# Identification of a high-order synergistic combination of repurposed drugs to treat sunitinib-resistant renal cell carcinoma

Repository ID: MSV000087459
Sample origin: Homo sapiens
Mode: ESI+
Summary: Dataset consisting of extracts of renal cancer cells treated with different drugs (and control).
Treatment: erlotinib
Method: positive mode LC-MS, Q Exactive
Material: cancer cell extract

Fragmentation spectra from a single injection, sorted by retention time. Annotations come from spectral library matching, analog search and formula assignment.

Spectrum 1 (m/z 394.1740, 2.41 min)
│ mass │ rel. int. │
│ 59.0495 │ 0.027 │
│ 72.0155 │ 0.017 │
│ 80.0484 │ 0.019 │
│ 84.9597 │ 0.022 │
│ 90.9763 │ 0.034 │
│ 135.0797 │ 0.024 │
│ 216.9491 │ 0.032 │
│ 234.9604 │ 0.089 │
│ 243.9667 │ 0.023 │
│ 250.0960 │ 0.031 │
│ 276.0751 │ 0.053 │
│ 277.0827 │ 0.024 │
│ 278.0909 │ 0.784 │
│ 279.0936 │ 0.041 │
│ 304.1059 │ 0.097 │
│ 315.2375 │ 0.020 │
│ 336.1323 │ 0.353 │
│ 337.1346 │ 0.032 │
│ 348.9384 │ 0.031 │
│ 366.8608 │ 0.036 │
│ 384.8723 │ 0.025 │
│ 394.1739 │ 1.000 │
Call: C22H23N3O4, [M+H]+: Erlotinib or an isomer (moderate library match). C#Cc1cccc(Nc2ncnc3cc(OCCOC)c(OCCOC)cc23)c1. (Diazanaphthalenes).
Peaks: m/z 394.1739 C22H24N3O4+ (precursor); m/z 336.1323 C19H18N3O3+; m/z 304.1059 C18H14N3O2+; m/z 278.0909 C16H12N3O2+; m/z 277.0827 C18H13O3+; m/z 276.0751 C16H10N3O2+; m/z 250.0960 C15H12N3O+; m/z 59.0495 C3H7O+

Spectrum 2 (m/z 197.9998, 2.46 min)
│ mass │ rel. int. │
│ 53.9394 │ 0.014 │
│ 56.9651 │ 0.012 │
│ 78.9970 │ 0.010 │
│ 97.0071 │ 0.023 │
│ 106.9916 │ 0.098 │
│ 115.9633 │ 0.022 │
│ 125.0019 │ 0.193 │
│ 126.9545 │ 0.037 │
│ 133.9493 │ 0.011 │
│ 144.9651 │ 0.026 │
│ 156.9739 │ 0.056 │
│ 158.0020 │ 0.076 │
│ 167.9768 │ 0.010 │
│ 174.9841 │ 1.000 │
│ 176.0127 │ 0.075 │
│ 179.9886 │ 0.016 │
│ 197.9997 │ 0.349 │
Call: No annotation.

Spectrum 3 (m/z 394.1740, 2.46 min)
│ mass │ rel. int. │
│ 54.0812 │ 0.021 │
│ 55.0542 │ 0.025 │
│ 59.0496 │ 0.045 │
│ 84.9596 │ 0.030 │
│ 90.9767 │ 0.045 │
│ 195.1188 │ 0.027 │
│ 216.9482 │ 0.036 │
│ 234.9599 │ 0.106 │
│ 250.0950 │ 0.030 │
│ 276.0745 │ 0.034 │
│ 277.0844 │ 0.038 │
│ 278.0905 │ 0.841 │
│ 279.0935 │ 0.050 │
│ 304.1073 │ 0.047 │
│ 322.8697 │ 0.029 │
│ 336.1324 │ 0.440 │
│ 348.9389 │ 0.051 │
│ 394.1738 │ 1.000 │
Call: Formula C22H23N3O4, ion [M+H]+. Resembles Erlotinib (C#Cc1cccc(Nc2ncnc3cc(OCCOC)c(OCCOC)cc23)c1) but not peak for peak; possibly an isomer. Compound class: Diazanaphthalenes.
Peaks: m/z 394.1738 C22H24N3O4+ (precursor); m/z 336.1324 C19H18N3O3+; m/z 304.1073 C18H14N3O2+; m/z 278.0905 C16H12N3O2+; m/z 277.0844 C18H13O3+; m/z 276.0745 C16H10N3O2+; m/z 250.0950 C15H12N3O+; m/z 59.0496 C3H7O+
